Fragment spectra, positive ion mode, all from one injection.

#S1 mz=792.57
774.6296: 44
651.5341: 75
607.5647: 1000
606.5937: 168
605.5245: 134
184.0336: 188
Level 3: PS 36:0 | C42H82NO10P | [M+H]+. Eluted at 49.6 min.
Fragment ions: 605.5245 = C35H74O5P+ | 607.5647 = C39H75O4+

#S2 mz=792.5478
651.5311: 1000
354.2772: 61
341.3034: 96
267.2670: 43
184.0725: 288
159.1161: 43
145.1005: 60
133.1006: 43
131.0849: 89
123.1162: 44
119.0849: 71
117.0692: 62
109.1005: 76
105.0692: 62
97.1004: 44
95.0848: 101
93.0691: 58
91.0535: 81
Level 4: C45H79NO8P+. Eluted at 57.1 min.
Fragment ions: 91.0535 = C7H7+ | 93.0691 = C7H9+ | 95.0848 = C7H11+ | 97.1004 = C7H13+ | 105.0692 = C8H9+ | 109.1005 = C8H13+ | 117.0692 = C9H9+ | 119.0849 = C9H11+ | 123.1162 = C9H15+ | 131.0849 = C10H11+ | 133.1006 = C10H13+ | 145.1005 = C11H13+ | 159.1161 = C12H15+ | 184.0725 = C5H15NO4P+ | 267.2670 = C18H35O+ | 341.3034 = C21H41O3+ | 354.2772 = C24H36NO+ | 651.5311 = C43H71O4+

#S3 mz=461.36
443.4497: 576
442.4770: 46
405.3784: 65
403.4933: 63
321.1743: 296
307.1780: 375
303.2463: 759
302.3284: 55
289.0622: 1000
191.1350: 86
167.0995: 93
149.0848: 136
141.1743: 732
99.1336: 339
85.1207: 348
Not annotated. Eluted at 57.8 min.

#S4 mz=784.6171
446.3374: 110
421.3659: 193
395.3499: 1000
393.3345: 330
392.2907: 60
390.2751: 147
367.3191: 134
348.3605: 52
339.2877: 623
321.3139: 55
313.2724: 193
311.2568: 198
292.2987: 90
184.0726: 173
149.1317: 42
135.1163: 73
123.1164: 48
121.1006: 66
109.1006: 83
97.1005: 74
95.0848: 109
Level 3: C45H86NO7P | [M+H]+ | PE O-40:3 or isomer. Sum composition; the individual chains are not resolved. Class: ether phosphatidylethanolamine. Eluted at 63.9 min.
Fragment ions: 95.0848 = C7H11+ | 97.1005 = C7H13+ | 109.1006 = C8H13+ | 121.1006 = C9H13+ | 123.1164 = C9H15+ | 135.1163 = C10H15+ | 149.1317 = C11H17+ | 292.2987 = C20H38N+ | 311.2568 = C19H35O3+ | 367.3191 = C23H43O3+ | 395.3499 = C25H47O3+ | 421.3659 = C27H49O3+

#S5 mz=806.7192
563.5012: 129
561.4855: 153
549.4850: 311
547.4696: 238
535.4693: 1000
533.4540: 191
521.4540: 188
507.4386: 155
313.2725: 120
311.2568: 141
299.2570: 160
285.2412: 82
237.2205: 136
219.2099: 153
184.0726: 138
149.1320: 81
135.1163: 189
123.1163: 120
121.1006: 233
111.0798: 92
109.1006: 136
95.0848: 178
Lipid: TG 47:2 (C50H92O6, [M+NH4]+). Only the total of carbons and double bonds is known. Eluted at 70.3 min.
Fragment ions: 95.0848 = C7H11+ | 109.1006 = C8H13+ | 111.0798 = C7H11O+ | 121.1006 = C9H13+ | 123.1163 = C9H15+ | 135.1163 = C10H15+ | 149.1320 = C11H17+ | 219.2099 = C16H27+ | 237.2205 = C16H29O+ | 285.2412 = C17H33O3+ | 299.2570 = C18H35O3+ | 311.2568 = C19H35O3+ | 313.2725 = C19H37O3+ | 507.4386 = C32H59O4+ | 521.4540 = C33H61O4+ | 533.4540 = C34H61O4+ | 535.4693 = C34H63O4+ | 547.4696 = C35H63O4+ | 549.4850 = C35H65O4+ | 561.4855 = C36H65O4+ | 563.5012 = C36H67O4+

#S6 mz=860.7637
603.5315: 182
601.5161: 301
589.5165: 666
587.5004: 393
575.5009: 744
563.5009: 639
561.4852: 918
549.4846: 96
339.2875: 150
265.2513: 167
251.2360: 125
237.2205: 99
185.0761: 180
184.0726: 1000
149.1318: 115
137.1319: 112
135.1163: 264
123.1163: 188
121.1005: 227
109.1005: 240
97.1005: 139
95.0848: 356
Lipid: TG 51:3 (C54H98O6, [M+NH4]+). Eluted at 71.2 min.
Fragment ions: 95.0848 = C7H11+ | 97.1005 = C7H13+ | 109.1005 = C8H13+ | 121.1005 = C9H13+ | 123.1163 = C9H15+ | 135.1163 = C10H15+ | 137.1319 = C10H17+ | 149.1318 = C11H17+ | 237.2205 = C16H29O+ | 251.2360 = C17H31O+ | 265.2513 = C18H33O+ | 339.2875 = C21H39O3+ | 549.4846 = C35H65O4+ | 561.4852 = C36H65O4+ | 563.5009 = C36H67O4+ | 575.5009 = C37H67O4+ | 587.5004 = C38H67O4+ | 589.5165 = C38H69O4+ | 601.5161 = C39H69O4+ | 603.5315 = C39H71O4+

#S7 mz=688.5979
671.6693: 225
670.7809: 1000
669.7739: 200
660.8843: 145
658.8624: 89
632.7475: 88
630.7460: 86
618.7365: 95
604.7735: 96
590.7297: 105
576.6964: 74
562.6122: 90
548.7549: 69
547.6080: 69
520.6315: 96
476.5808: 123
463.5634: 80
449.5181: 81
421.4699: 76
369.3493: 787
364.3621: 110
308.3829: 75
Lipid: CE 20:5 (C47H74O2, [M+NH4]+). Double-bond position and branching are not determined. Eluted at 72.3 min.
Fragment ions: 369.3493 = C27H45+

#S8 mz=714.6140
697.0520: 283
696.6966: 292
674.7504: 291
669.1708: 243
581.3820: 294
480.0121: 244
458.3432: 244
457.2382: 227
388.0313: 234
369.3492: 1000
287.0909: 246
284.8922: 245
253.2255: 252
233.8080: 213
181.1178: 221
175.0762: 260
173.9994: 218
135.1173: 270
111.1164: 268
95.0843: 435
cholesteryl ester; CE 22:6; C49H76O2; [M+NH4]+. The chain is known only by its carbons and double bonds. Eluted at 72.5 min.
Fragment ions: 95.0843 = C7H11+ | 111.1164 = C8H15+ | 369.3492 = C27H45+

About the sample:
Organism or sample type: Homo sapiens
MS platform: LTQ Orbitrap Velos
Run details: treatment: mock infection; material: primary human microvascular endothelial cells; method: lipidomics, positive mode, HSS T3 column, LTQ Orbitrap Velos; extract: MPLEx chloroform phase (lipids); time: 12 h
Project: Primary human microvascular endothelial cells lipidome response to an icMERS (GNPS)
